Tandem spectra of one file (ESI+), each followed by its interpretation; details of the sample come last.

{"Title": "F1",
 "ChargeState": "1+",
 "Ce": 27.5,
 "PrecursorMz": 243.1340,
 "ions": [[84.045,79,"C4H6NO+"],[86.097,100,"C5H12N+"],[132.102,46,"C6H14NO2+"],[141.066,4,"C6H9N2O2+"],[197.128,44,"C10H17N2O2+ (CH2O2 lost)"],[243.136,11,"C11H19N2O4+ precursor"]]}
Annotation: Composition C11H19N2O4+; not identified further.

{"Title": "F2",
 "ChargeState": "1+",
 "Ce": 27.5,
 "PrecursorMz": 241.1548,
 "ions": [[58.066,9,"C3H8N+"],[84.081,4,"C5H10N+"],[104.107,100,"C5H14NO+"],[120.967,6],[241.155,51,"C12H21N2O3+ precursor"]]}
Annotation: Composition C12H21N2O3+; not identified further.

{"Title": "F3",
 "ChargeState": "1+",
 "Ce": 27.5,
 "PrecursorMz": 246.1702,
 "ions": [[57.034,6,"C3H5O+"],[67.055,3,"C5H7+"],[69.071,4,"C5H9+"],[70.066,3,"C4H8N+"],[72.082,6,"C4H10N+"],[79.055,5,"C6H7+"],[81.071,6,"C6H9+"],[83.050,3,"C5H7O+"],[84.081,3,"C5H10N+"],[86.097,2,"C5H12N+"],[87.056,2],[91.055,2,"C7H7+"],[93.071,4,"C7H9+"],[95.086,9,"C7H11+"],[97.065,2,"C6H9O+"],[98.097,5,"C6H12N+"],[105.070,3,"C8H9+"],[107.050,3,"C7H7O+"],[109.065,4,"C7H9O+"],[110.024,2,"C5H4NO2+"],[119.086,5,"C9H11+"],[123.081,4,"C8H11O+"],[137.096,3,"C9H13O+"],[141.091,3,"C8H13O2+"],[141.102,3],[142.123,2,"C8H16NO+"],[147.081,3,"C10H11O+ (C2H13NO3 lost)"],[165.091,3,"C10H13O2+ (C2H11NO2 lost)"],[166.086,3,"C9H12NO2+ (C3H12O2 lost)"],[183.101,3,"C10H15O3+ (C2H9NO lost)"],[186.149,3,"C10H20NO2+ (C2H4O2 lost)"],[187.108,2],[210.148,2],[212.091,3],[228.159,5,"C12H22NO3+ (H2O lost)"],[246.170,100,"C12H24NO4+ precursor"]]}
Annotation: Composition C12H24NO4+; not identified further.

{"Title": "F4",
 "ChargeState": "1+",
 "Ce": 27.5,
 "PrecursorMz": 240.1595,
 "ions": [[55.019,7,"C3H3O+"],[69.071,15,"C5H9+"],[70.066,17,"C4H8N+"],[71.050,20,"C4H7O+"],[96.081,20,"C6H10N+"],[98.097,9,"C6H12N+"],[106.065,5,"C7H8N+"],[108.081,6,"C7H10N+"],[122.060,9,"C7H8NO+"],[124.076,65,"C7H10NO+"],[140.071,11,"C7H10NO2+"],[150.128,6,"C10H16N+ (C3H6O3 lost)"],[153.079,10,"C8H11NO2+•"],[194.154,8,"C12H20NO+ (CH2O2 lost)"],[204.138,6,"C13H18NO+ (2 H2O lost)"],[222.149,100,"C13H20NO2+ (H2O lost)"],[240.160,5,"C13H22NO3+ precursor"]]}
Annotation: Ion C13H22NO3+, likely [M+H]+ of C13H21NO3; structure open.

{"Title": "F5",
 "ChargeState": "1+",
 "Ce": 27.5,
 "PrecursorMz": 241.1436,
 "ions": [[67.055,6,"C5H7+"],[69.034,9,"C4H5O+"],[79.055,4,"C6H7+"],[81.071,5,"C6H9+"],[83.050,9,"C5H7O+"],[91.055,19,"C7H7+"],[93.070,63,"C7H9+"],[95.050,12,"C6H7O+"],[97.065,4,"C6H9O+"],[105.070,4,"C8H9+"],[107.086,4,"C8H11+"],[109.065,6,"C7H9O+"],[121.065,100,"C8H9O+"],[121.101,4,"C9H13+"],[127.076,8,"C7H11O2+"],[139.075,8,"C8H11O2+"],[149.096,7,"C10H13O+ (C3H8O3 lost)"],[159.117,11,"C12H15+ (CH6O4 lost)"],[177.127,5,"C12H17O+ (CH2O2 + H2O lost)"],[205.122,15,"C13H17O2+ (2 H2O lost)"]]}
Annotation: Ion C13H21O4+, likely [M+H]+ of C13H20O4; structure open.

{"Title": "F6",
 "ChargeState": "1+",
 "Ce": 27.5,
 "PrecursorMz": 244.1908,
 "ions": [[67.055,2,"C5H7+"],[69.071,1,"C5H9+"],[70.066,5,"C4H8N+"],[71.050,1,"C4H7O+"],[81.071,5,"C6H9+"],[84.081,3,"C5H10N+"],[86.097,1,"C5H12N+"],[88.076,4,"C4H10NO+"],[93.070,2,"C7H9+"],[95.086,4,"C7H11+"],[98.097,2,"C6H12N+"],[110.097,1,"C7H12N+"],[112.112,2,"C7H14N+"],[135.117,1,"C10H15+"],[226.180,27,"C13H24NO2+ (H2O lost)"],[244.191,100,"C13H26NO3+ precursor"]]}
Annotation: Ion C13H26NO3+, likely [M+H]+ of C13H25NO3; structure open.

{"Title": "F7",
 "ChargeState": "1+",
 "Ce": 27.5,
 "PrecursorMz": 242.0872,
 "ions": [[55.019,7,"C3H3O+"],[57.034,18,"C3H5O+"],[71.013,7,"C3H3O2+"],[73.029,8,"C3H5O2+"],[85.029,5,"C4H5O2+"],[87.045,12,"C4H7O2+"],[89.024,8,"C3H5O3+"],[101.024,20,"C4H5O3+"],[104.107,5],[115.039,40,"C5H7O3+"],[129.018,36,"C5H5O4+"],[133.049,6,"C5H9O4+"],[143.034,21,"C6H7O4+ (CH9NO4 lost)"],[157.013,38,"C6H5O5+ (CH11NO3 lost)"],[161.044,28,"C6H9O5+ (CH7NO3 lost)"],[171.029,6,"C7H7O5+ (H9NO3 lost)"],[189.039,100,"C7H9O6+ (2 H2O + NH3 lost)"],[207.050,5,"C7H11O7+ (H2O + NH3 lost)"],[224.077,4,"C7H14NO7+ (H2O lost)"]]}
Annotation: Ion C7H16NO8+, likely [M+NH4]+ of C7H12O8; structure open.
Candidates for C7H12O8 [M+NH4]+, with the chance of each: 2,3,5-trihydroxy-4-methoxyhexanedioic acid, COC(C(O)C(=O)O)C(O)C(O)C(=O)O, p=0.07; 3,4,5,6-tetrahydroxy-4-methoxyoxane-2-carboxylic acid, COC1(O)C(O)C(O)OC(C(=O)O)C1O, p=0.04; 3,4,5,6-tetrahydroxy-3-methoxyoxane-2-carboxylic acid, COC1(O)C(C(=O)O)OC(O)C(O)C1O, p=0.04; 2,3,4-trihydroxy-5-methoxyhexanedioic acid, COC(C(=O)O)C(O)C(O)C(O)C(=O)O (in silico), p=0.03; something else, p=0.82

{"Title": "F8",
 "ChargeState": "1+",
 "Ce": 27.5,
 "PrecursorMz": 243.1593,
 "ions": [[56.966,4],[67.055,5,"C5H7+"],[69.034,4,"C4H5O+"],[69.071,5,"C5H9+"],[70.066,10],[72.081,9],[79.055,5,"C6H7+"],[81.071,6,"C6H9+"],[84.045,4],[84.081,17],[86.097,13],[87.045,7,"C4H7O2+"],[93.070,6,"C7H9+"],[95.050,100,"C6H7O+"],[95.086,9,"C7H11+"],[97.065,8,"C6H9O+"],[105.070,7,"C8H9+"],[109.065,5,"C7H9O+"],[115.039,10,"C5H7O3+"],[115.076,4,"C6H11O2+"],[119.086,5,"C9H11+"],[121.101,7,"C9H13+"],[123.081,5,"C8H11O+"],[133.101,5,"C10H13+"],[142.123,4],[147.117,8,"C11H15+ (C2H8O4 lost)"],[169.086,26,"C9H13O3+ (C4H10O lost)"],[177.127,8,"C12H17O+ (CH6O3 lost)"],[189.128,4,"C13H17O+ (3 H2O lost)"],[207.138,5,"C13H19O2+ (2 H2O lost)"],[225.148,23,"C13H21O3+ (H2O lost)"],[243.157,13,"C13H23O4+ precursor"]]}
Annotation: Formula C13H22O4 ([M+H]+), rings plus double bonds: 3. No structure assigned.

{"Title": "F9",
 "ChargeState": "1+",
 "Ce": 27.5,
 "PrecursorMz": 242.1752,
 "ions": [[55.055,1,"C4H7+"],[57.034,4,"C3H5O+"],[67.055,2,"C5H7+"],[69.071,2,"C5H9+"],[72.082,4,"C4H10N+"],[79.055,6,"C6H7+"],[81.071,4,"C6H9+"],[83.050,2,"C5H7O+"],[85.029,4,"C4H5O2+"],[91.055,3,"C7H7+"],[93.071,3,"C7H9+"],[95.050,2,"C6H7O+"],[95.086,5,"C7H11+"],[97.065,6,"C6H9O+"],[98.097,3,"C6H12N+"],[98.976,1],[99.081,1,"C6H11O+"],[101.060,1,"C5H9O2+"],[105.070,5,"C8H9+"],[107.050,2,"C7H7O+"],[107.086,1,"C8H11+"],[109.102,1,"C8H13+"],[116.986,1],[119.086,4,"C9H11+"],[121.065,2,"C8H9O+"],[123.081,4,"C8H11O+"],[129.055,2,"C6H9O3+"],[133.101,6,"C10H13+"],[137.096,1,"C9H13O+"],[143.086,1,"C11H11+ (C2H13NO3 lost)"],[151.112,2,"C10H15O+ (C3H9NO2 lost)"],[161.096,3,"C11H13O+ (C2H11NO2 lost)"],[179.107,2,"C11H15O2+ (C2H9NO lost)"],[197.117,1,"C11H17O3+ (C2H7N lost)"],[224.164,1,"C13H22NO2+ (H2O lost)"],[242.175,100,"C13H24NO3+ precursor"]]}
Annotation: Ion C13H24NO3+, likely [M+H]+ of C13H23NO3; structure open.

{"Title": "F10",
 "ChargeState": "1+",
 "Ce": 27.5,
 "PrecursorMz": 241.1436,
 "ions": [[55.055,5,"C4H7+"],[67.055,9,"C5H7+"],[69.034,12,"C4H5O+"],[79.055,7,"C6H7+"],[81.071,6,"C6H9+"],[83.050,11,"C5H7O+"],[91.055,24,"C7H7+"],[93.070,78,"C7H9+"],[95.050,16,"C6H7O+"],[95.086,6,"C7H11+"],[97.065,9,"C6H9O+"],[98.976,11],[105.070,12,"C8H9+"],[107.086,10,"C8H11+"],[109.065,8,"C7H9O+"],[109.102,8,"C8H13+"],[111.081,7,"C7H11O+"],[119.086,11,"C9H11+"],[121.065,100,"C8H9O+"],[121.101,21,"C9H13+"],[127.076,9,"C7H11O2+"],[131.086,6,"C10H11+"],[133.101,5,"C10H13+"],[135.117,6,"C10H15+"],[137.096,13,"C9H13O+"],[139.075,8,"C8H11O2+"],[149.096,42,"C10H13O+ (C3H8O3 lost)"],[159.117,18,"C12H15+ (CH6O4 lost)"],[163.111,7,"C11H15O+ (C2H6O3 lost)"],[167.070,5,"C9H11O3+ (C4H10O lost)"],[175.111,12,"C12H15O+ (CH6O3 lost)"],[177.127,10,"C12H17O+ (CH2O2 + H2O lost)"],[187.112,7,"C13H15O+ (3 H2O lost)"],[205.123,20,"C13H17O2+ (2 H2O lost)"],[223.132,8,"C13H19O3+ (H2O lost)"],[241.141,8,"C13H21O4+ precursor"]]}
Annotation: Ion C13H21O4+, likely [M+H]+ of C13H20O4; structure open.

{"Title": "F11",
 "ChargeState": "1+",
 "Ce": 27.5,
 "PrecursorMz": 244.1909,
 "ions": [[57.034,11,"C3H5O+"],[69.034,4,"C4H5O+"],[71.050,8,"C4H7O+"],[72.082,8,"C4H10N+"],[79.055,7,"C6H7+"],[81.071,7,"C6H9+"],[84.081,4,"C5H10N+"],[87.045,5,"C4H7O2+"],[93.070,4,"C7H9+"],[98.097,16,"C6H12N+"],[142.123,11,"C8H16NO+"],[163.112,6,"C11H15O+ (C2H11NO2 lost)"],[226.180,100,"C13H24NO2+ (H2O lost)"],[244.191,98,"C13H26NO3+ precursor"]]}
Annotation: Ion C13H26NO3+, likely [M+H]+ of C13H25NO3; structure open.

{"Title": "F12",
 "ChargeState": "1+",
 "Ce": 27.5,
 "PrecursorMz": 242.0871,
 "ions": [[55.019,8,"C3H3O+"],[57.034,16,"C3H5O+"],[71.014,8,"C3H3O2+"],[73.029,7,"C3H5O2+"],[83.061,34],[85.029,7,"C4H5O2+"],[87.045,9,"C4H7O2+"],[89.024,8,"C3H5O3+"],[101.024,24,"C4H5O3+"],[104.107,19],[105.111,7],[115.039,43,"C5H7O3+"],[129.018,21,"C5H5O4+"],[143.034,19,"C6H7O4+ (CH9NO4 lost)"],[157.013,38,"C6H5O5+ (CH11NO3 lost)"],[161.044,12,"C6H9O5+ (CH7NO3 lost)"],[189.039,100,"C7H9O6+ (2 H2O + NH3 lost)"],[207.050,10,"C7H11O7+ (H2O + NH3 lost)"]]}
Annotation: Ion C7H16NO8+, likely [M+NH4]+ of C7H12O8; structure open.
Candidates for C7H12O8 [M+NH4]+, with the chance of each: 2,3,5-trihydroxy-4-methoxyhexanedioic acid, COC(C(O)C(=O)O)C(O)C(O)C(=O)O, p=0.07; 3,4,5,6-tetrahydroxy-4-methoxyoxane-2-carboxylic acid, COC1(O)C(O)C(O)OC(C(=O)O)C1O, p=0.04; 3,4,5,6-tetrahydroxy-3-methoxyoxane-2-carboxylic acid, COC1(O)C(C(=O)O)OC(O)C(O)C1O, p=0.04; 2,3,4-trihydroxy-5-methoxyhexanedioic acid, COC(C(=O)O)C(O)C(O)C(O)C(=O)O (in silico), p=0.03; something else, p=0.82

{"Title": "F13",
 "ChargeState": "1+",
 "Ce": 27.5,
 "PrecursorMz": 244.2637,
 "ions": [[57.071,12,"C4H9+"],[58.066,2,"C3H8N+"],[62.061,7,"C2H8NO+"],[69.071,1,"C5H9+"],[71.086,6,"C5H11+"],[76.076,1,"C3H10NO+"],[85.102,2,"C6H13+"],[226.253,5,"C15H32N+ (H2O lost)"],[244.263,100,"C15H34NO+ precursor"]]}
Annotation: Ion C15H34NO+, likely [M+H]+ of C15H33NO; structure open.
Candidates for C15H33NO [M+H]+, with the chance of each: 2-(tridecan-2-ylamino)ethanol, CCCCCCCCCCCC(C)NCCO, p=0.15; something else, p=0.85

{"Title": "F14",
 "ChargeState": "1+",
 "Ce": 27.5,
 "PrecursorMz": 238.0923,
 "ions": [[55.019,12,"C3H3O+"],[70.066,8],[72.082,7],[84.082,11],[87.045,18,"C4H7O2+"],[115.039,20,"C5H7O3+"],[117.055,7,"C5H9O3+"],[129.102,4],[133.050,4,"C5H9O4+"],[136.931,8],[143.034,100,"C6H7O4+ (C2H9NO3 lost)"],[154.942,12],[161.045,9,"C6H9O5+ (C2H7NO2 lost)"],[172.953,31],[175.060,33,"C7H11O5+ (CH5NO2 lost)"],[190.964,11],[192.103,5],[203.055,87,"C8H11O6+ (H2O + NH3 lost)"]]}
Annotation: Ion C8H16NO7+, likely [M+NH4]+ of C8H12O7; structure open.
Candidates for C8H12O7 [M+NH4]+, with the chance of each: dimethyl (2R)-2-(formyloxymethyl)-2-hydroxybutanedioate, COC(=O)CC(O)(COC=O)C(=O)OC, p=0.07; dimethyl citrate, COC(=O)CC(O)(CC(=O)O)C(=O)OC, p=0.06; something else, p=0.87

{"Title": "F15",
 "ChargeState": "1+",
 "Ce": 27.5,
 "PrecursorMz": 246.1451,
 "ions": [[57.034,31,"C3H5O+"],[67.055,10,"C5H7+"],[69.071,45,"C5H9+"],[70.030,16,"C3H4NO+"],[70.066,28,"C4H8N+"],[72.082,37,"C4H10N+"],[79.055,10,"C6H7+"],[81.071,17,"C6H9+"],[84.081,66,"C5H10N+"],[85.040,18,"C3H5N2O+"],[86.097,100,"C5H12N+"],[87.056,69,"C3H7N2O+"],[95.086,15,"C7H11+"],[98.024,20,"C4H4NO2+"],[98.097,18,"C6H12N+"],[109.065,13,"C7H9O+"],[110.024,72,"C5H4NO2+"],[113.108,46,"C6H13N2+"],[119.086,11,"C9H11+"],[129.102,18,"C6H13N2O+"],[130.087,11,"C6H12NO2+"],[132.102,21,"C6H14NO2+"],[141.102,89,"C7H13N2O+"],[143.118,43,"C7H15N2O+"],[147.113,15,"C6H15N2O2+ (C4H5NO2 lost)"],[155.118,11,"C8H15N2O+ (C2H5NO3 lost)"],[166.086,71,"C9H12NO2+ (CH8N2O2 lost)"],[171.113,11,"C8H15N2O2+ (C2H5NO2 lost)"],[175.119,11],[183.115,11],[186.149,18],[187.108,55,"C8H15N2O3+ (C2H5NO lost)"],[200.139,29,"C9H18N3O2+ (CH2O2 lost)"],[212.092,84],[228.160,17],[229.118,49,"C10H17N2O4+ (NH3 lost)"]]}
Annotation: Ion C10H20N3O4+, likely [M+H]+ of C10H19N3O4; structure open. Class: Carboxylic acids and derivatives.
Candidates for C10H19N3O4 [M+H]+, with the chance of each: Asparaginyl-Isoleucine, CCC(C)C(NC(=O)C(N)CC(N)=O)C(=O)O, p=0.18; Asn-Leu, CC(C)CC(NC(=O)C(N)CC(N)=O)C(=O)O, p=0.04; something else, p=0.78

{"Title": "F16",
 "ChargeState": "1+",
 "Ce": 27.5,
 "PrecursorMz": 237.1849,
 "ions": [[55.055,9,"C4H7+"],[57.071,6,"C4H9+"],[67.055,9,"C5H7+"],[69.071,8,"C5H9+"],[71.050,100,"C4H7O+"],[81.071,19,"C6H9+"],[83.050,48,"C5H7O+"],[89.060,28],[91.055,6,"C7H7+"],[93.071,26,"C7H9+"],[95.049,5,"C6H7O+"],[95.086,8,"C7H11+"],[97.065,4,"C6H9O+"],[105.070,18,"C8H9+"],[107.086,14,"C8H11+"],[109.102,10,"C8H13+"],[119.086,10,"C9H11+"],[121.101,25,"C9H13+"],[127.112,26,"C8H15O+"],[131.086,6],[133.101,5,"C10H13+"],[145.101,17],[147.117,45,"C11H15+ (C4H10O2 lost)"],[149.096,8,"C10H13O+ (C5H12O lost)"],[149.133,63,"C11H17+ (C4H8O2 lost)"],[151.112,8,"C10H15O+ (C5H10O lost)"],[159.117,5,"C12H15+ (C3H10O2 lost)"],[177.091,8],[179.143,8,"C12H19O+ (C3H6O lost)"],[201.164,5,"C15H21+ (2 H2O lost)"],[209.117,15],[219.174,57,"C15H23O+ (H2O lost)"],[237.185,18,"C15H25O2+ precursor"]]}
Annotation: Composition C15H25O2+; not identified further.

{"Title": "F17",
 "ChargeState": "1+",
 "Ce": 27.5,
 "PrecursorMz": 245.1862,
 "ions": [[55.055,13,"C4H7+"],[72.082,100,"C4H10N+"],[86.097,55,"C5H12N+"],[146.118,43,"C7H16NO2+ (C5H9NO lost)"],[245.186,7,"C12H25N2O3+ precursor"]]}
Annotation: Ion C12H25N2O3+, likely [M+H]+ of C12H24N2O3; structure open. Class: Carboxylic acids and derivatives.

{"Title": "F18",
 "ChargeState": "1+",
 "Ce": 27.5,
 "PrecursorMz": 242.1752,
 "ions": [[55.019,5,"C3H3O+"],[70.066,6,"C4H8N+"],[71.050,23,"C4H7O+"],[71.086,12,"C5H11+"],[96.081,23,"C6H10N+"],[98.097,18,"C6H12N+"],[99.081,8,"C6H11O+"],[108.081,5,"C7H10N+"],[122.060,9,"C7H8NO+"],[140.071,9,"C7H10NO2+"],[178.159,6,"C12H20N+ (CH2O2 + H2O lost)"],[196.170,13,"C12H22NO+ (CH2O2 lost)"],[206.154,13,"C13H20NO+ (2 H2O lost)"],[224.164,100,"C13H22NO2+ (H2O lost)"]]}
Annotation: Ion C13H24NO3+, likely [M+H]+ of C13H23NO3; structure open.

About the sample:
Species named by the depositors: Pinellia ternata
Acquired on: Q Exactive
Study: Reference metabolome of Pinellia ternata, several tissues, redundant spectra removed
